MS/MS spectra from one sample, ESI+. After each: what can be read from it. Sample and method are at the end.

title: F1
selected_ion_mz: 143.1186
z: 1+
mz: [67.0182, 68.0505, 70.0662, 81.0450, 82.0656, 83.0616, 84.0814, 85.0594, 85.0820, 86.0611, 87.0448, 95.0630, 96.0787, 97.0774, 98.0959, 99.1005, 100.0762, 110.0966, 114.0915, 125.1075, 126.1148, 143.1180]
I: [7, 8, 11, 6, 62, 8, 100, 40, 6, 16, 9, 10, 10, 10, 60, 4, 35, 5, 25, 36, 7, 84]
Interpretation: The ion is C7H15N2O+. Eluted at 0.3 min.
Peak assignments: 143.1180: C7H15N2O+ (precursor) | 125.1075: C7H13N2+ loss of H2O | 114.0915: C6H12NO+ loss of CH3N | 100.0762: C5H10NO+ loss of C2H5N | 98.0959: C6H12N+ loss of CH3NO | 97.0774: C5H9N2+ loss of C2H6O | 84.0814: C5H10N+ loss of C2H5NO | 83.0616: C4H7N2+ loss of C3H8O | 82.0656: C5H8N+ loss of C2H7NO | 81.0450: C4H5N2+ loss of C3H10O | 70.0662: C4H8N+ loss of C3H7NO | 68.0505: C4H6N+ loss of C3H9NO | 67.0182: C4H3O+ loss of C3H12N2

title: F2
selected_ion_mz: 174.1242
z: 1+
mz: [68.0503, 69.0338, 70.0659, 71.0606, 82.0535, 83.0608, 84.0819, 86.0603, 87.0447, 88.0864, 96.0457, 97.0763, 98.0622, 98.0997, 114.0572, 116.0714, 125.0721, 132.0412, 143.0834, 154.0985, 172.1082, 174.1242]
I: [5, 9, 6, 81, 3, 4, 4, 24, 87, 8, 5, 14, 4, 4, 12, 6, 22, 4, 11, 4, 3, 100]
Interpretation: Likely formula C7H15N3O2 ([M+H]+, ion C7H16N3O2+). Eluted at 0.4 min.
Peak assignments: 174.1242: C7H16N3O2+ (precursor) | 125.0721: C6H9N2O+ loss of CH7NO | 116.0714: C5H10NO2+ loss of C2H6N2 | 97.0763: C5H9N2+ loss of C2H7NO2 | 96.0457: C5H6NO+ loss of C2H10N2O | 88.0864: C3H10N3+ loss of C4H6O2 | 87.0447: C4H7O2+ loss of C3H9N3 | 86.0603: C4H8NO+ loss of C3H8N2O | 84.0819: C5H10N+ loss of C2H6N2O2 | 83.0608: C4H7N2+ loss of C3H9NO2 | 71.0606: C3H7N2+ | 70.0659: C4H8N+ | 69.0338: C4H5O+ | 68.0503: C4H6N+

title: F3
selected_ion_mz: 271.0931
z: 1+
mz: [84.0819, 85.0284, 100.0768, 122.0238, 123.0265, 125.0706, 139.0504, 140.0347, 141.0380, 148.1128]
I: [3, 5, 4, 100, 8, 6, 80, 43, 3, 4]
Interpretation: Likely formula C11H14N2O6 ([M+H]+, ion C11H15N2O6+). Eluted at 0.4 min.
Possible structures for C11H14N2O6 [M+H]+ (probability): NC(=O)c1cccn(C2OC(CO)C(O)C2O)c1=O: 0.25 | 1 Beta-ribofuranosylpyridin-4-one 3-carboxamide, NC(=O)c1cn(C2OC(CO)C(O)C2O)ccc1=O: 0.07 | not listed: 0.68
Peak assignments: 140.0347: C6H6NO3+ | 139.0504: C6H7N2O2+ | 125.0706: C6H9N2O+ | 122.0238: C6H4NO2+ | 100.0768: C5H10NO+ | 85.0284: C4H5O2+

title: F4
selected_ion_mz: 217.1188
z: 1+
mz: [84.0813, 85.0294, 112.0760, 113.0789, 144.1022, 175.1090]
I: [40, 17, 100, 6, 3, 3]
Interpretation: Likely formula C9H16N2O4 ([M+H]+, ion C9H17N2O4+). Class: Carboxylic acids and derivatives. Eluted at 0.5 min.
Possible structures for C9H16N2O4 [M+H]+ (probability): 2-acetamido-6-formamidohexanoic acid, CC(=O)NC(CCCCNC=O)C(=O)O (in silico): 0.15 | 2,5-Bis(acetylamino)pentanoic acid, CC(=O)NCCCC(NC(C)=O)C(=O)O: 0.03 | 6-acetamido-2-formamidohexanoic acid, CC(=O)NCCCCC(NC=O)C(=O)O: 0.03 | not listed: 0.79
Peak assignments: 112.0760: C6H10NO+ | 85.0294: C4H5O2+ | 84.0813: C5H10N+

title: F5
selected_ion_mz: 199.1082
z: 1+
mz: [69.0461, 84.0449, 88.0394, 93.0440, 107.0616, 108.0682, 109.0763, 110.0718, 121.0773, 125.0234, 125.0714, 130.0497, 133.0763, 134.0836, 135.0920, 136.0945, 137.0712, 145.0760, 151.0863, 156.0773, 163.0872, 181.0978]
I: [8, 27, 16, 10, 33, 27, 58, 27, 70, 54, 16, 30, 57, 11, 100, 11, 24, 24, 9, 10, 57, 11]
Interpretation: Likely formula C9H14N2O3 ([M+H]+, ion C9H15N2O3+). Class: Diazines. Eluted at 0.5 min.
Possible structures for C9H14N2O3 [M+H]+ (probability): 2-Methyl-3-(2',3',4'-trihydroxybutyl)pyrazine, Cc1nccnc1CC(O)C(O)CO: 0.36 | 4-(6-methylpyrazin-2-yl)butane-1,2,3-triol, Cc1cncc(CC(O)C(O)CO)n1: 0.17 | not listed: 0.47
Peak assignments: 181.0978: C9H13N2O2+ loss of H2O | 163.0872: C9H11N2O+ loss of 2 H2O | 151.0863: C8H11N2O+ loss of CH4O2 | 145.0760: C9H9N2+ loss of 3 H2O | 137.0712: C7H9N2O+ loss of C2H6O2 | 135.0920: C8H11N2+ loss of CH2O2 + H2O | 134.0836: C8H10N2+• | 133.0763: C8H9N2+ loss of CH6O3 | 130.0497: C5H8NO3+ loss of C4H7N | 125.0714: C6H9N2O+ loss of C3H6O2 | 125.0234: C6H5O3+ loss of C3H10N2 | 121.0773: C7H9N2+ loss of C2H6O3 | 109.0763: C6H9N2+ loss of C3H6O3 | 108.0682: C6H8N2+• | 107.0616: C6H7N2+ loss of C3H8O3 | 88.0394: C3H6NO2+ | 84.0449: C4H6NO+

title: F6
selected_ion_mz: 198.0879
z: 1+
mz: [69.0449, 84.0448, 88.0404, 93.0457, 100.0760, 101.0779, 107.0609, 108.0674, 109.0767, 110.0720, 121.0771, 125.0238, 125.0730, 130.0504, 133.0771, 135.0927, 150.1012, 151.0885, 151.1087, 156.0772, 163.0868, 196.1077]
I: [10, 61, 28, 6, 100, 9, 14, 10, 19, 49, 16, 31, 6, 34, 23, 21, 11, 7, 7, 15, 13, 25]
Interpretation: Likely formula C8H11N3O3 ([M+H]+, ion C8H12N3O3+). Eluted at 0.5 min.
Possible structures for C8H11N3O3 [M+H]+ (probability): N-Acetylhistidine, CC(=O)NC(Cc1cnc[nH]1)C(=O)O: 0.27 | 2-acetamido-3-pyrazol-1-ylpropanoic acid, CC(=O)NC(Cn1cccn1)C(=O)O (in silico): 0.14 | not listed: 0.59
Peak assignments: 156.0772: C6H10N3O2+ loss of C2H2O | 130.0504: C5H8NO3+ loss of C3H4N2 | 125.0238: C6H5O3+ loss of C2H7N3 | 121.0771: C7H9N2+ loss of CH3NO3 | 110.0720: C5H8N3+ loss of C3H4O3 | 109.0767: C6H9N2+ loss of C2H3NO3 | 107.0609: C6H7N2+ loss of C2H5NO3 | 100.0760: C5H10NO+ loss of C3H2N2O2 | 93.0457: C5H5N2+ | 88.0404: C3H6NO2+ | 84.0448: C4H6NO+ | 69.0449: C3H5N2+

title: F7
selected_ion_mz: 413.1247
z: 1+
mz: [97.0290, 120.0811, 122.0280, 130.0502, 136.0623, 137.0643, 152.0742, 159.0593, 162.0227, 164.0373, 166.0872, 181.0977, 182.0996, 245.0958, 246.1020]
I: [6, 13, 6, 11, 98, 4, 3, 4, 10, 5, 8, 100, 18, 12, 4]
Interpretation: Likely formula C15H20N6O6S ([M+H]+, ion C15H21N6O6S+). Eluted at 0.5 min.
Possible structures for C15H20N6O6S [M+H]+ (probability): CC(=O)NC(CSCC1OC(n2cnc3c(N)ncnc32)C(O)C1O)C(=O)O (in silico): 0.22 | not listed: 0.78
Peak assignments: 245.0958: C10H17N2O3S+ | 181.0977: C9H13N2O2+ | 166.0872: C9H12NO2+ | 162.0227: C5H8NO3S+ | 136.0623: C5H6N5+ | 130.0502: C5H8NO3+ | 122.0280: C3H8NO2S+ | 120.0811: C8H10N+ | 97.0290: C5H5O2+

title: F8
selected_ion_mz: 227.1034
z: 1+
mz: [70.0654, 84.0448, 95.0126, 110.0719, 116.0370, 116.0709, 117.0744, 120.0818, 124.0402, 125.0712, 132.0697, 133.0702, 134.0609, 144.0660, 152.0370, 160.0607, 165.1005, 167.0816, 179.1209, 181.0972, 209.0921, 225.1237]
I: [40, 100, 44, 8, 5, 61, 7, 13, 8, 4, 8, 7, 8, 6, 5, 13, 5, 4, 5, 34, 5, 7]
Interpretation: The ion is C10H15N2O4+. Eluted at 0.6 min.
Peak assignments: 209.0921: C10H13N2O3+ loss of H2O | 181.0972: C9H13N2O2+ loss of CH2O2 | 167.0816: C8H11N2O2+ loss of C2H4O2 | 160.0607: C6H10NO4+ loss of C4H5N | 144.0660: C6H10NO3+ loss of C4H5NO | 134.0609: C8H8NO+ loss of C2H7NO3 | 125.0712: C6H9N2O+ | 124.0402: C6H6NO2+ | 120.0818: C8H10N+ | 116.0709: C5H10NO2+ | 95.0126: C5H3O2+ | 84.0448: C4H6NO+ | 70.0654: C4H8N+

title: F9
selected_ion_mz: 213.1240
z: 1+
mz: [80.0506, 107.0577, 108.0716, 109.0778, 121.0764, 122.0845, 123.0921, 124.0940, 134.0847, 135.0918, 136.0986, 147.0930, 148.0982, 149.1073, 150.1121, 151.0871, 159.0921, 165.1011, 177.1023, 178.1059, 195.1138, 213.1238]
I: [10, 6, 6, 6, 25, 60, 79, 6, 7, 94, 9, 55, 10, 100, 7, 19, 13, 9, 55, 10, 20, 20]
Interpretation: Likely formula C10H16N2O3 ([M+H]+, ion C10H17N2O3+). Eluted at 0.8 min.
Possible structures for C10H16N2O3 [M+H]+ (probability): 4-(5,6-dimethylpyrazin-2-yl)butane-1,2,3-triol, Cc1ncc(CC(O)C(O)CO)nc1C: 0.13 | Cc1cnc(C)c(CC(O)C(O)CO)n1 (in silico): 0.06 | Cc1cnc(CC(O)C(O)CO)c(C)n1 (in silico): 0.03 | not listed: 0.78
Peak assignments: 213.1238: C10H17N2O3+ (precursor) | 195.1138: C10H15N2O2+ loss of H2O | 177.1023: C10H13N2O+ loss of 2 H2O | 159.0921: C10H11N2+ loss of 3 H2O | 151.0871: C8H11N2O+ loss of C2H6O2 | 149.1073: C9H13N2+ loss of CH2O2 + H2O | 147.0930: C9H11N2+ loss of CH6O3 | 135.0918: C8H11N2+ loss of C2H6O3 | 123.0921: C7H11N2+ loss of C3H6O3 | 122.0845: C7H10N2+• | 121.0764: C7H9N2+ loss of C3H8O3 | 80.0506: C5H6N+

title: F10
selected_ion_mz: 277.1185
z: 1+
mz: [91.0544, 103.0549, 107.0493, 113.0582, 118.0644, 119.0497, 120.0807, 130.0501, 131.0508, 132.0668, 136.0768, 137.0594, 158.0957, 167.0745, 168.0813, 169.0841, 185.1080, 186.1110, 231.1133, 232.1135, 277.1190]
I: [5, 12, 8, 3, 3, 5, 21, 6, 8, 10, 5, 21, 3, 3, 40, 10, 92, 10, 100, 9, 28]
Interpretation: Likely formula C14H16N2O4 ([M+H]+, ion C14H17N2O4+). Eluted at 0.9 min.
Possible structures for C14H16N2O4 [M+H]+ (probability): N#CCCC(NC(Cc1ccccc1)C(=O)O)C(=O)O (in silico): 0.16 | not listed: 0.84
Peak assignments: 277.1190: C14H17N2O4+ (precursor) | 231.1133: C13H15N2O2+ loss of CH2O2 | 185.1080: C12H13N2+ loss of C2H4O4 | 168.0813: C12H10N+ | 137.0594: C8H9O2+ | 136.0768: C8H10NO+ | 132.0668: C5H10NO3+ | 130.0501: C5H8NO3+ | 120.0807: C8H10N+ | 119.0497: C8H7O+ | 107.0493: C7H7O+ | 103.0549: C8H7+ | 91.0544: C7H7+

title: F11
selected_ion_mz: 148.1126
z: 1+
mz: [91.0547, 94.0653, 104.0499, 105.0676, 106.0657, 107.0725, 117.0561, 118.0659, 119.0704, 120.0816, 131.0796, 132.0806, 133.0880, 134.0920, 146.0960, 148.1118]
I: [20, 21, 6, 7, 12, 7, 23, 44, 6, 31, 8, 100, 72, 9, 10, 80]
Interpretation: Likely formula C10H13N ([M+H]+, ion C10H14N+). Eluted at 0.9 min.
Possible structures for C10H13N [M+H]+ (probability): Actinidine, Cc1cncc2c1CCC2C: 0.11 | not listed: 0.89
Peak assignments: 148.1118: C10H14N+ (precursor) | 132.0806: C9H10N+ loss of CH4 | 120.0816: C8H10N+ loss of C2H4 | 118.0659: C8H8N+ loss of C2H6 | 106.0657: C7H8N+ loss of C3H6 | 104.0499: C7H6N+ loss of C3H8 | 94.0653: C6H8N+ loss of C4H6 | 91.0547: C7H7+ loss of C3H7N

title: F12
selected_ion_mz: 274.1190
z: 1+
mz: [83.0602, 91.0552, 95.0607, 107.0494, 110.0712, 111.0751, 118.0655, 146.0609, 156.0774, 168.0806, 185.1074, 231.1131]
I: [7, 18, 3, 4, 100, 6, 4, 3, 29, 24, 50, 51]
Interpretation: Likely formula C14H15N3O3 ([M+H]+, ion C14H16N3O3+). Class: Carboxylic acids and derivatives. Eluted at 0.9 min.
Possible structures for C14H15N3O3 [M+H]+ (probability): O=C(Cc1ccccc1)NC(Cc1cnc[nH]1)C(=O)O: 0.15 | not listed: 0.85
Peak assignments: 231.1131: C13H15N2O2+ loss of HNCO | 185.1074: C12H13N2+ loss of C2H3NO3 | 168.0806: C12H10N+ | 156.0774: C6H10N3O2+ | 110.0712: C5H8N3+ | 91.0552: C7H7+ | 83.0602: C4H7N2+

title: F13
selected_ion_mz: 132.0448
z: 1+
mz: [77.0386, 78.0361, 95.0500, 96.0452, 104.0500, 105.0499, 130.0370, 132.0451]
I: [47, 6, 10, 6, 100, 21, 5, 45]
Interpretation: The ion is C8H6NO+. Eluted at 0.9 min.
Peak assignments: 132.0451: C8H6NO+ (precursor) | 104.0500: C7H6N+ loss of CO | 77.0386: C6H5+ loss of C2HNO

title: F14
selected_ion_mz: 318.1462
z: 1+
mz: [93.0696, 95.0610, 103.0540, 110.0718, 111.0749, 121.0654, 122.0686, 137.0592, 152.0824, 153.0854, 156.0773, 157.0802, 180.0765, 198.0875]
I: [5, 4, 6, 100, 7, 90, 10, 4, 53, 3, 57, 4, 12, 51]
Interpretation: Likely formula C16H19N3O4 ([M+H]+, ion C16H20N3O4+). Eluted at 1.0 min.
Peak assignments: 198.0875: C8H12N3O3+ | 180.0765: C8H10N3O2+ | 156.0773: C6H10N3O2+ | 152.0824: C7H10N3O+ | 121.0654: C8H9O+ | 110.0718: C5H8N3+ | 103.0540: C8H7+ | 95.0610: C5H7N2+ | 93.0696: C7H9+

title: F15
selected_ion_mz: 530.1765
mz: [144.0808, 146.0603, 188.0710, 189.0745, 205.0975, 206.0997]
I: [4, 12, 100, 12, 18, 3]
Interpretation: Unassigned. Eluted at 1.1 min.

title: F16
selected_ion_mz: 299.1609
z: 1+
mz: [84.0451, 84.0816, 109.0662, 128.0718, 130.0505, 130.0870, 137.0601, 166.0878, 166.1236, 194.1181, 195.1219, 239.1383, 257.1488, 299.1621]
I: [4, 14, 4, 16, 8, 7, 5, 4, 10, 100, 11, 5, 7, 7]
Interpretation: The ion is C14H23N2O5+. Class: Carboxylic acids and derivatives. Eluted at 1.1 min.
Peak assignments: 299.1621: C14H23N2O5+ (precursor) | 194.1181: C11H16NO2+ | 166.1236: C10H16NO+ | 137.0601: C8H9O2+ | 130.0870: C6H12NO2+ | 130.0505: C5H8NO3+ | 128.0718: C6H10NO2+ | 109.0662: C7H9O+ | 84.0816: C5H10N+

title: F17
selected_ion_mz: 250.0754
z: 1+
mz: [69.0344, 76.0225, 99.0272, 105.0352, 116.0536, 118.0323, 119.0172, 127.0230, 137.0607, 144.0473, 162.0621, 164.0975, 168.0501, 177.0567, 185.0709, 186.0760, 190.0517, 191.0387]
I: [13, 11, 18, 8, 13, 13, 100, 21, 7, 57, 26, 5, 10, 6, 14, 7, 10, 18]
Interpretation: Likely formula C9H15NO5S ([M+H]+, ion C9H16NO5S+). Class: Carboxylic acids and derivatives. Eluted at 1.3 min.
Possible structures for C9H15NO5S [M+H]+ (probability): CC(=O)NC(CSCC(C)C(=O)O)C(=O)O: 0.26 | 2-(2-acetamido-2-carboxyethyl)sulfanylbutanoic acid, CCC(SCC(NC(C)=O)C(=O)O)C(=O)O: 0.03 | CC(=O)NC(CSCCCC(=O)O)C(=O)O (in silico): 0.03 | not listed: 0.68
Peak assignments: 191.0387: C7H11O4S+ loss of C2H5NO | 186.0760: C8H12NO4+ loss of CH4OS | 137.0607: C8H9O2+ | 119.0172: C4H7O2S+ | 118.0323: C4H8NOS+ | 116.0536: C5H10NS+ | 99.0272: C5H7S+ | 76.0225: C2H6NS+ | 69.0344: C4H5O+

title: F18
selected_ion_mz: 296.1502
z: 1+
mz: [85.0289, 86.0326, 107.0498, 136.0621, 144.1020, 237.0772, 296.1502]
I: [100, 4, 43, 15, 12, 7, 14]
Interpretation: The ion is C15H22NO5+. Eluted at 1.3 min.
Possible structures for C15H21NO5 [M+H]+ (probability): 4-hydroxyphenylacetoylcarnitine, C[N+](C)(C)CC(CC(=O)[O-])OC(=O)Cc1ccc(O)cc1: 0.28 | C[N+](C)(C)CC(CC(=O)[O-])OC(=O)Cc1cccc(O)c1 (in silico): 0.03 | not listed: 0.69
Peak assignments: 296.1502: C15H22NO5+ (precursor) | 237.0772: C12H13O5+ loss of C3H9N | 144.1020: C7H14NO2+ | 107.0498: C7H7O+ | 85.0289: C4H5O2+

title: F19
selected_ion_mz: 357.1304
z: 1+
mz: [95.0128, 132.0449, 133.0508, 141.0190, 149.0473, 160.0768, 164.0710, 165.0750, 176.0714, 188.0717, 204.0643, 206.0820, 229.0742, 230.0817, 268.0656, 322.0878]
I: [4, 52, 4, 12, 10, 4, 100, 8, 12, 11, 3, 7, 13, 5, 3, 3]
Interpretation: Likely formula C15H17NO8 ([M+NH4]+, ion C15H21N2O8+). Eluted at 1.5 min.
Possible structures for C15H17NO8 [M+NH4]+ (probability): 6-Hydroxy-5-methoxyindole glucuronide, COc1cc2cc[nH]c2cc1OC1OC(C(=O)O)C(O)C(O)C1O: 0.10 | 5-Hydroxy-6-methoxyindole glucuronide, COc1cc2[nH]ccc2cc1OC1OC(C(=O)O)C(O)C(O)C1O: 0.04 | not listed: 0.86
Peak assignments: 230.0817: C13H12NO3+ | 229.0742: C13H11NO3+• | 206.0820: C11H12NO3+ | 188.0717: C11H10NO2+ | 176.0714: C10H10NO2+ | 164.0710: C9H10NO2+ | 160.0768: C10H10NO+ | 149.0473: C8H7NO2+• | 141.0190: C6H5O4+ | 132.0449: C8H6NO+

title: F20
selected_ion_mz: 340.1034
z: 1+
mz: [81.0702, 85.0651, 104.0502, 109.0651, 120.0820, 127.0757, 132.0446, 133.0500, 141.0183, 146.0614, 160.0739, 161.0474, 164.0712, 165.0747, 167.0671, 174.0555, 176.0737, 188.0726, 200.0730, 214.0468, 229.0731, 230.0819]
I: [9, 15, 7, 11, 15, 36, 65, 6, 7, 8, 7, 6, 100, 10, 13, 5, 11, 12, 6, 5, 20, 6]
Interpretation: Likely formula C15H17NO8 ([M+H]+, ion C15H18NO8+). Eluted at 1.5 min.
Peak assignments: 230.0819: C13H12NO3+ | 229.0731: C13H11NO3+• | 174.0555: C10H8NO2+ | 164.0712: C9H10NO2+ | 146.0614: C9H8NO+ | 141.0183: C6H5O4+ | 132.0446: C8H6NO+ | 127.0757: C7H11O2+ | 120.0820: C8H10N+ | 109.0651: C7H9O+ | 104.0502: C7H6N+ | 85.0651: C5H9O+ | 81.0702: C6H9+

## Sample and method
Source: Homo sapiens
Mass spectrometer: maXis
Material: urine
Clinical group: pregnant
Treatment: before probiotic supplement
Method: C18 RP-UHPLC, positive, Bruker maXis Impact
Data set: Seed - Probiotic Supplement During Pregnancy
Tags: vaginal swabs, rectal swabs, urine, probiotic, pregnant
